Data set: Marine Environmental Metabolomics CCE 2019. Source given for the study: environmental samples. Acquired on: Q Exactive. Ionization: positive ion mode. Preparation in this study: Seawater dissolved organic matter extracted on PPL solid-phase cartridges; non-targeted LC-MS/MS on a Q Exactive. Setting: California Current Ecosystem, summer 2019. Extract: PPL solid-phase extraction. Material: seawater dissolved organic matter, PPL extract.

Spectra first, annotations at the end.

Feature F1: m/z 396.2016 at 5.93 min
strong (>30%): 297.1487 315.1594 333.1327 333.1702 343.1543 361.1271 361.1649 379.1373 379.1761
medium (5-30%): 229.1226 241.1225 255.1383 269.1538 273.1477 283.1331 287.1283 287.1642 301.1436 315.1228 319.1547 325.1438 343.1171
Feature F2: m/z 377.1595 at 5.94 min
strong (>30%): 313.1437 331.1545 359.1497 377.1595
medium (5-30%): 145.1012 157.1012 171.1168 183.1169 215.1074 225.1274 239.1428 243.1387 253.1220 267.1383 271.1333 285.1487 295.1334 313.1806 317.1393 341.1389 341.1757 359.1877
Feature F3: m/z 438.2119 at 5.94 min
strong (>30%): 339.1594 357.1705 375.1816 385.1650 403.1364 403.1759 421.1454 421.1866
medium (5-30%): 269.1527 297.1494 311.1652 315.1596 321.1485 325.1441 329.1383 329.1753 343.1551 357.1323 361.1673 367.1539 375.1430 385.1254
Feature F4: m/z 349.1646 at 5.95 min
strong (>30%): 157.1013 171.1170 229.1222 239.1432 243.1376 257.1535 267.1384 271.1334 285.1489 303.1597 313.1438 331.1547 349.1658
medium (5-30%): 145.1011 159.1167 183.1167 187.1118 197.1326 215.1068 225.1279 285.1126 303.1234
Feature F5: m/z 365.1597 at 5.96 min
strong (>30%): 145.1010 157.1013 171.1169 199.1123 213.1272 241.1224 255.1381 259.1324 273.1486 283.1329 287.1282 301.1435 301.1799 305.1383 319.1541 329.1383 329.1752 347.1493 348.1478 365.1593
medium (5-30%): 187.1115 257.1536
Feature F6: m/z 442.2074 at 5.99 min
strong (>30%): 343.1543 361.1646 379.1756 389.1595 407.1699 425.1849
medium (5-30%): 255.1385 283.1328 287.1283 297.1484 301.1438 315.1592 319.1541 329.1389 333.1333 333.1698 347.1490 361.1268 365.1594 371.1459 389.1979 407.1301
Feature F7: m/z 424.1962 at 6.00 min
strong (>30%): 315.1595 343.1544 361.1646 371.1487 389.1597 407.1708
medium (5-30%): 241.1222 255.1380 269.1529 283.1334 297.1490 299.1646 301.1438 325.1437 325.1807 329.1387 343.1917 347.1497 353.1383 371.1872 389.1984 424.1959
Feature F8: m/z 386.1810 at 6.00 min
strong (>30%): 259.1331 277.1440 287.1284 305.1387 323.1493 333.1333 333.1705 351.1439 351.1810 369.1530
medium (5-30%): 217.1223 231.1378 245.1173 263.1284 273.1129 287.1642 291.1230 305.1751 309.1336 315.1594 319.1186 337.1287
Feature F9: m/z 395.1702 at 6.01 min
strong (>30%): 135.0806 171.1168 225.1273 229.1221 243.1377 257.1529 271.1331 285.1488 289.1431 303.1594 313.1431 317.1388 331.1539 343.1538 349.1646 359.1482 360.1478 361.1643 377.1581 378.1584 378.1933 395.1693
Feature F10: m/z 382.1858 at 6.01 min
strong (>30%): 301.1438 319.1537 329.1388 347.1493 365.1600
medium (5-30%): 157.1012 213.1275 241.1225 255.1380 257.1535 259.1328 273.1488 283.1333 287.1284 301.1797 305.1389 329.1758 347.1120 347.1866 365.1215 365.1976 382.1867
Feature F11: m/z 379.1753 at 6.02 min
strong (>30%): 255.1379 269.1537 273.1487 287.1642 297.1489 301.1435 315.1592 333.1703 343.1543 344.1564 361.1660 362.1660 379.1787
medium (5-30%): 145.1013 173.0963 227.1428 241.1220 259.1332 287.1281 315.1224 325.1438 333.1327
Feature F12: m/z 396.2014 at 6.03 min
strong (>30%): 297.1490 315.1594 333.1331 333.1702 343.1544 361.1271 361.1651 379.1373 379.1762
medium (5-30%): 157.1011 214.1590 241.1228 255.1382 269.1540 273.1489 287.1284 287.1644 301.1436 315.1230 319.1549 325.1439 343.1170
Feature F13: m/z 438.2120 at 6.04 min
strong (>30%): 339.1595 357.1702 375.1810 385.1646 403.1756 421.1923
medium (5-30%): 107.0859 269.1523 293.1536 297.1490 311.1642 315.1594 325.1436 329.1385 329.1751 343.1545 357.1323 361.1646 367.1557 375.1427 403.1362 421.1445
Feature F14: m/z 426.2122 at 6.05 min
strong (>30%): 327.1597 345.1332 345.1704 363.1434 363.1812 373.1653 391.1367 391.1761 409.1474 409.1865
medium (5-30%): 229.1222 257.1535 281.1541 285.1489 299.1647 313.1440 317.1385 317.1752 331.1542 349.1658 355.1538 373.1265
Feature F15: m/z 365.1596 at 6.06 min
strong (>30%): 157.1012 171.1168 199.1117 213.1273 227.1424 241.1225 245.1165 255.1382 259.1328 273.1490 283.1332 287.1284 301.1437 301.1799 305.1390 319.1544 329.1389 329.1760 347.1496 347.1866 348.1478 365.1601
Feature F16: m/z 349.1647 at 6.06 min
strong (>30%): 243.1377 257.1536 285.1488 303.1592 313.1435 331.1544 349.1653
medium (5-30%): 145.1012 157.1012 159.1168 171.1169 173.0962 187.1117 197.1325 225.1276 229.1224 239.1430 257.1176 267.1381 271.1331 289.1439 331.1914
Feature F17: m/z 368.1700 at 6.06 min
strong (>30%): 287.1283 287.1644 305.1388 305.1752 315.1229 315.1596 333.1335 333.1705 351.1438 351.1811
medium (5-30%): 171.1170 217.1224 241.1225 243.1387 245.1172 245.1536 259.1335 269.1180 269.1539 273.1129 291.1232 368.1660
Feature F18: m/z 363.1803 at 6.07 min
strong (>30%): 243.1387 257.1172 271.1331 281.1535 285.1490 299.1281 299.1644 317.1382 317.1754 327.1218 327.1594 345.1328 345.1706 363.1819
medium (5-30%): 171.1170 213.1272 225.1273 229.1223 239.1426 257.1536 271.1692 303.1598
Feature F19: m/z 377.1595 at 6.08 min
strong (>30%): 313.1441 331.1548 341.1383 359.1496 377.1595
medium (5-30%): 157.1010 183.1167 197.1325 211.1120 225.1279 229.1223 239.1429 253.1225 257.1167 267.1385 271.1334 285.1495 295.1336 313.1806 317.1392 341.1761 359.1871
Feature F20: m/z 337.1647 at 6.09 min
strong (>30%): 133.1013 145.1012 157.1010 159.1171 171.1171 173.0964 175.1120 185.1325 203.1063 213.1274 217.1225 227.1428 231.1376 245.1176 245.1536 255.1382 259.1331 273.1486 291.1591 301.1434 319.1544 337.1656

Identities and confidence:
F1 (396.2016): C20H30NO7+; most likely C20H26O7 as [M+NH4]+. No structure assigned.
Assigned peaks: 229.1226 = C15H17O2+; 255.1383 = C17H19O2+; 269.1538 = C18H21O2+; 283.1331 = C18H19O3+; 287.1283 = C17H19O4+; 287.1642 = C18H23O3+; 297.1487 = C19H21O3+ loss of CH9NO4; 301.1436 = C18H21O4+ loss of C2H9NO3; 315.1228 = C18H19O5+ loss of C2H11NO2; 315.1594 = C19H23O4+ loss of CH7NO3; 319.1547 = C18H23O5+ loss of C2H7NO2; 325.1438 = C20H21O4+ loss of H9NO3; 333.1702 = C19H25O5+ loss of CH5NO2; 343.1543 = C20H23O5+ loss of 2 H2O + NH3; 361.1649 = C20H25O6+ loss of H2O + NH3; 379.1761 = C20H27O7+ loss of NH3
F2 (377.1595): Composition C20H25O7+; not identified further.
Assigned peaks: 157.1012 = C12H13+; 171.1168 = C13H15+; 183.1169 = C14H15+; 215.1074 = C14H15O2+; 225.1274 = C16H17O+; 243.1387 = C16H19O2+; 267.1383 = C18H19O2+; 271.1333 = C17H19O3+; 285.1487 = C18H21O3+ loss of C2H4O4; 295.1334 = C19H19O3+ loss of CH6O4; 313.1437 = C19H21O4+ loss of CH2O2 + H2O; 317.1393 = C18H21O5+ loss of C2H4O2; 331.1545 = C19H23O5+ loss of CH2O2; 341.1389 = C20H21O5+ loss of 2 H2O; 359.1497 = C20H23O6+ loss of H2O; 377.1595 = C20H25O7+ (precursor)
F3 (438.2119): C22H32NO8+; most likely C22H28O8 as [M+NH4]+. No structure assigned.
Assigned peaks: 297.1494 = C19H21O3+; 311.1652 = C20H23O3+; 315.1596 = C19H23O4+; 321.1485 = C21H21O3+; 325.1441 = C20H21O4+; 329.1383 = C19H21O5+; 329.1753 = C20H25O4+; 339.1594 = C21H23O4+ loss of CH9NO4; 343.1551 = C20H23O5+ loss of C2H9NO3; 357.1705 = C21H25O5+ loss of CH7NO3; 367.1539 = C22H23O5+ loss of H9NO3; 375.1816 = C21H27O6+ loss of CH5NO2; 385.1650 = C22H25O6+ loss of 2 H2O + NH3; 403.1759 = C22H27O7+ loss of H2O + NH3; 421.1866 = C22H29O8+ loss of NH3
F4 (349.1646): Composition C19H25O6+; not identified further.
Assigned peaks: 157.1013 = C12H13+; 159.1167 = C12H15+; 171.1170 = C13H15+; 183.1167 = C14H15+; 187.1118 = C13H15O+; 197.1326 = C15H17+; 215.1068 = C14H15O2+; 225.1279 = C16H17O+; 229.1222 = C15H17O2+; 239.1432 = C17H19O+; 257.1535 = C17H21O2+ loss of C2H4O4; 267.1384 = C18H19O2+ loss of CH6O4; 271.1334 = C17H19O3+ loss of C2H6O3; 285.1126 = C17H17O4+ loss of C2H8O2; 285.1489 = C18H21O3+ loss of CH2O2 + H2O; 303.1234 = C17H19O5+ loss of C2H6O; 303.1597 = C18H23O4+ loss of CH2O2; 313.1438 = C19H21O4+ loss of 2 H2O; 331.1547 = C19H23O5+ loss of H2O; 349.1658 = C19H25O6+ (precursor)
F5 (365.1597): Composition C19H25O7+; not identified further.
Assigned peaks: 157.1013 = C12H13+; 171.1169 = C13H15+; 187.1115 = C13H15O+; 199.1123 = C14H15O+; 213.1272 = C15H17O+; 241.1224 = C16H17O2+; 255.1381 = C17H19O2+; 257.1536 = C17H21O2+; 273.1486 = C17H21O3+ loss of C2H4O4; 283.1329 = C18H19O3+ loss of CH6O4; 287.1282 = C17H19O4+ loss of C2H6O3; 301.1435 = C18H21O4+ loss of CH2O2 + H2O; 305.1383 = C17H21O5+ loss of C2H4O2; 319.1541 = C18H23O5+ loss of CH2O2; 329.1383 = C19H21O5+ loss of 2 H2O; 347.1493 = C19H23O6+ loss of H2O; 365.1593 = C19H25O7+ (precursor)
F6 (442.2074): C21H32NO9+; most likely C21H28O9 as [M+NH4]+. No structure assigned.
Assigned peaks: 283.1328 = C18H19O3+; 297.1484 = C19H21O3+; 301.1438 = C18H21O4+; 315.1592 = C19H23O4+; 319.1541 = C18H23O5+; 329.1389 = C19H21O5+; 333.1333 = C18H21O6+; 333.1698 = C19H25O5+; 343.1543 = C20H23O5+ loss of CH9NO4; 347.1490 = C19H23O6+ loss of C2H9NO3; 361.1646 = C20H25O6+ loss of CH7NO3; 365.1594 = C19H25O7+ loss of C2H7NO2; 379.1756 = C20H27O7+ loss of CH5NO2; 389.1595 = C21H25O7+ loss of 2 H2O + NH3; 407.1699 = C21H27O8+ loss of H2O + NH3
F7 (424.1962): C21H30NO8+; most likely C21H26O8 as [M+NH4]+. No structure assigned.
Assigned peaks: 241.1222 = C16H17O2+; 255.1380 = C17H19O2+; 283.1334 = C18H19O3+; 297.1490 = C19H21O3+; 299.1646 = C19H23O3+; 301.1438 = C18H21O4+; 315.1595 = C19H23O4+; 325.1437 = C20H21O4+ loss of CH9NO4; 329.1387 = C19H21O5+ loss of C2H9NO3; 343.1544 = C20H23O5+ loss of CH7NO3; 347.1497 = C19H23O6+ loss of C2H7NO2; 353.1383 = C21H21O5+ loss of H9NO3; 361.1646 = C20H25O6+ loss of CH5NO2; 389.1597 = C21H25O7+ loss of H2O + NH3; 407.1708 = C21H27O8+ loss of NH3; 424.1959 = C21H30NO8+ (precursor)
F8 (386.1810): C18H28NO8+; most likely C18H24O8 as [M+NH4]+. No structure assigned.
Assigned peaks: 217.1223 = C14H17O2+; 231.1378 = C15H19O2+; 245.1173 = C15H17O3+; 259.1331 = C16H19O3+; 263.1284 = C15H19O4+; 273.1129 = C16H17O4+; 277.1440 = C16H21O4+; 287.1284 = C17H19O4+ loss of CH9NO4; 291.1230 = C16H19O5+ loss of C2H9NO3; 305.1387 = C17H21O5+ loss of CH7NO3; 309.1336 = C16H21O6+ loss of C2H7NO2; 319.1186 = C17H19O6+ loss of CH9NO2; 323.1493 = C17H23O6+ loss of CH5NO2; 333.1333 = C18H21O6+ loss of 2 H2O + NH3; 337.1287 = C17H21O7+ loss of CH7NO; 351.1439 = C18H23O7+ loss of H2O + NH3
F9 (395.1702): C20H27O8+; most likely C20H26O8 as [M+H]+. No structure assigned.
Assigned peaks: 135.0806 = C9H11O+; 171.1168 = C13H15+; 225.1273 = C16H17O+; 229.1221 = C15H17O2+; 271.1331 = C17H19O3+; 285.1488 = C18H21O3+; 303.1594 = C18H23O4+ loss of C2H4O4; 317.1388 = C18H21O5+ loss of C2H6O3; 331.1539 = C19H23O5+ loss of CH2O2 + H2O; 349.1646 = C19H25O6+ loss of CH2O2; 395.1693 = C20H27O8+ (precursor)
F10 (382.1858): C19H28NO7+; most likely C19H24O7 as [M+NH4]+. No structure assigned.
Assigned peaks: 157.1012 = C12H13+; 213.1275 = C15H17O+; 241.1225 = C16H17O2+; 255.1380 = C17H19O2+; 257.1535 = C17H21O2+; 259.1328 = C16H19O3+; 273.1488 = C17H21O3+; 283.1333 = C18H19O3+ loss of CH9NO4; 287.1284 = C17H19O4+ loss of C2H9NO3; 301.1438 = C18H21O4+ loss of CH7NO3; 305.1389 = C17H21O5+ loss of C2H7NO2; 329.1388 = C19H21O5+ loss of 2 H2O + NH3; 347.1493 = C19H23O6+ loss of H2O + NH3; 365.1600 = C19H25O7+ loss of NH3; 382.1867 = C19H28NO7+ (precursor)
F11 (379.1753): Composition C20H27O7+; not identified further.
Assigned peaks: 173.0963 = C12H13O+; 255.1379 = C17H19O2+; 259.1332 = C16H19O3+; 269.1537 = C18H21O2+; 273.1487 = C17H21O3+; 287.1281 = C17H19O4+ loss of C3H8O3; 287.1642 = C18H23O3+ loss of C2H4O4; 297.1489 = C19H21O3+ loss of CH6O4; 301.1435 = C18H21O4+ loss of C2H6O3; 315.1592 = C19H23O4+ loss of CH2O2 + H2O; 325.1438 = C20H21O4+ loss of 3 H2O; 333.1703 = C19H25O5+ loss of CH2O2; 343.1543 = C20H23O5+ loss of 2 H2O; 361.1660 = C20H25O6+ loss of H2O; 379.1787 = C20H27O7+ (precursor)
F12 (396.2014): Composition C20H30NO7+; not identified further.
Assigned peaks: 157.1011 = C12H13+; 214.1590 = C15H20N+; 255.1382 = C17H19O2+; 269.1540 = C18H21O2+; 273.1489 = C17H21O3+; 287.1284 = C17H19O4+; 287.1644 = C18H23O3+; 297.1490 = C19H21O3+ loss of CH9NO4; 301.1436 = C18H21O4+ loss of C2H9NO3; 315.1230 = C18H19O5+ loss of C2H11NO2; 315.1594 = C19H23O4+ loss of CH7NO3; 319.1549 = C18H23O5+ loss of C2H7NO2; 325.1439 = C20H21O4+ loss of H9NO3; 333.1702 = C19H25O5+ loss of CH5NO2; 343.1544 = C20H23O5+ loss of 2 H2O + NH3; 361.1651 = C20H25O6+ loss of H2O + NH3; 379.1762 = C20H27O7+ loss of NH3
F13 (438.2120): C22H32NO8+; most likely C22H28O8 as [M+NH4]+. No structure assigned.
Assigned peaks: 107.0859 = C8H11+; 293.1536 = C20H21O2+; 297.1490 = C19H21O3+; 311.1642 = C20H23O3+; 315.1594 = C19H23O4+; 325.1436 = C20H21O4+; 329.1385 = C19H21O5+; 329.1751 = C20H25O4+; 339.1595 = C21H23O4+ loss of CH9NO4; 343.1545 = C20H23O5+ loss of C2H9NO3; 357.1702 = C21H25O5+ loss of CH7NO3; 361.1646 = C20H25O6+ loss of C2H7NO2; 367.1557 = C22H23O5+ loss of H9NO3; 375.1810 = C21H27O6+ loss of CH5NO2; 385.1646 = C22H25O6+ loss of 2 H2O + NH3; 403.1756 = C22H27O7+ loss of H2O + NH3
F14 (426.2122): C21H32NO8+; most likely C21H28O8 as [M+NH4]+. No structure assigned.
Assigned peaks: 229.1222 = C15H17O2+; 257.1535 = C17H21O2+; 281.1541 = C19H21O2+; 285.1489 = C18H21O3+; 299.1647 = C19H23O3+; 313.1440 = C19H21O4+; 317.1385 = C18H21O5+; 317.1752 = C19H25O4+; 327.1597 = C20H23O4+ loss of CH9NO4; 331.1542 = C19H23O5+ loss of C2H9NO3; 345.1332 = C19H21O6+ loss of C2H11NO2; 345.1704 = C20H25O5+ loss of CH7NO3; 349.1658 = C19H25O6+ loss of C2H7NO2; 363.1812 = C20H27O6+ loss of CH5NO2; 373.1653 = C21H25O6+ loss of 2 H2O + NH3; 391.1761 = C21H27O7+ loss of H2O + NH3; 409.1865 = C21H29O8+ loss of NH3
F15 (365.1596): Composition C19H25O7+; not identified further.
Assigned peaks: 157.1012 = C12H13+; 171.1168 = C13H15+; 199.1117 = C14H15O+; 213.1273 = C15H17O+; 241.1225 = C16H17O2+; 255.1382 = C17H19O2+; 259.1328 = C16H19O3+; 273.1490 = C17H21O3+ loss of C2H4O4; 283.1332 = C18H19O3+ loss of CH6O4; 287.1284 = C17H19O4+ loss of C2H6O3; 301.1437 = C18H21O4+ loss of CH2O2 + H2O; 305.1390 = C17H21O5+ loss of C2H4O2; 319.1544 = C18H23O5+ loss of CH2O2; 329.1389 = C19H21O5+ loss of 2 H2O; 347.1496 = C19H23O6+ loss of H2O; 365.1601 = C19H25O7+ (precursor)
F16 (349.1647): Composition C19H25O6+; not identified further.
Assigned peaks: 157.1012 = C12H13+; 159.1168 = C12H15+; 171.1169 = C13H15+; 173.0962 = C12H13O+; 187.1117 = C13H15O+; 197.1325 = C15H17+; 225.1276 = C16H17O+; 229.1224 = C15H17O2+; 239.1430 = C17H19O+; 257.1176 = C16H17O3+ loss of C3H8O3; 257.1536 = C17H21O2+ loss of C2H4O4; 267.1381 = C18H19O2+ loss of CH6O4; 271.1331 = C17H19O3+ loss of C2H6O3; 285.1488 = C18H21O3+ loss of CH2O2 + H2O; 289.1439 = C17H21O4+ loss of C2H4O2; 303.1592 = C18H23O4+ loss of CH2O2; 313.1435 = C19H21O4+ loss of 2 H2O; 331.1544 = C19H23O5+ loss of H2O; 349.1653 = C19H25O6+ (precursor)
F17 (368.1700): C18H26NO7+; most likely C18H22O7 as [M+NH4]+. No structure assigned.
Assigned peaks: 171.1170 = C13H15+; 217.1224 = C14H17O2+; 241.1225 = C16H17O2+; 243.1387 = C16H19O2+; 245.1172 = C15H17O3+; 245.1536 = C16H21O2+; 259.1335 = C16H19O3+; 269.1180 = C17H17O3+ loss of CH9NO4; 273.1129 = C16H17O4+ loss of C2H9NO3; 287.1283 = C17H19O4+ loss of CH7NO3; 291.1232 = C16H19O5+ loss of C2H7NO2; 305.1388 = C17H21O5+ loss of CH5NO2; 315.1229 = C18H19O5+ loss of 2 H2O + NH3; 333.1335 = C18H21O6+ loss of H2O + NH3; 351.1438 = C18H23O7+ loss of NH3
F18 (363.1803): Composition C20H27O6+; not identified further.
Assigned peaks: 171.1170 = C13H15+; 213.1272 = C15H17O+; 225.1273 = C16H17O+; 229.1223 = C15H17O2+; 243.1387 = C16H19O2+; 257.1172 = C16H17O3+; 257.1536 = C17H21O2+; 271.1331 = C17H19O3+ loss of C3H8O3; 271.1692 = C18H23O2+ loss of C2H4O4; 281.1535 = C19H21O2+ loss of CH6O4; 285.1490 = C18H21O3+ loss of C2H6O3; 299.1281 = C18H19O4+ loss of C2H8O2; 299.1644 = C19H23O3+ loss of CH2O2 + H2O; 303.1598 = C18H23O4+ loss of C2H4O2; 317.1382 = C18H21O5+ loss of C2H6O; 317.1754 = C19H25O4+ loss of CH2O2; 327.1594 = C20H23O4+ loss of 2 H2O; 345.1706 = C20H25O5+ loss of H2O; 363.1819 = C20H27O6+ (precursor)
F19 (377.1595): Composition C20H25O7+; not identified further.
Assigned peaks: 157.1010 = C12H13+; 183.1167 = C14H15+; 197.1325 = C15H17+; 211.1120 = C15H15O+; 225.1279 = C16H17O+; 229.1223 = C15H17O2+; 239.1429 = C17H19O+; 253.1225 = C17H17O2+; 267.1385 = C18H19O2+; 271.1334 = C17H19O3+; 285.1495 = C18H21O3+ loss of C2H4O4; 295.1336 = C19H19O3+ loss of CH6O4; 313.1441 = C19H21O4+ loss of CH2O2 + H2O; 317.1392 = C18H21O5+ loss of C2H4O2; 331.1548 = C19H23O5+ loss of CH2O2; 341.1383 = C20H21O5+ loss of 2 H2O; 359.1496 = C20H23O6+ loss of H2O; 377.1595 = C20H25O7+ (precursor)
F20 (337.1647): Composition C18H25O6+; not identified further.
Assigned peaks: 133.1013 = C10H13+; 157.1010 = C12H13+; 159.1171 = C12H15+; 171.1171 = C13H15+; 173.0964 = C12H13O+; 175.1120 = C12H15O+; 185.1325 = C14H17+; 213.1274 = C15H17O+; 217.1225 = C14H17O2+; 245.1176 = C15H17O3+ loss of C3H8O3; 245.1536 = C16H21O2+ loss of C2H4O4; 255.1382 = C17H19O2+ loss of CH6O4; 259.1331 = C16H19O3+ loss of C2H6O3; 273.1486 = C17H21O3+ loss of CH2O2 + H2O; 291.1591 = C17H23O4+ loss of CH2O2; 301.1434 = C18H21O4+ loss of 2 H2O; 319.1544 = C18H23O5+ loss of H2O; 337.1656 = C18H25O6+ (precursor)
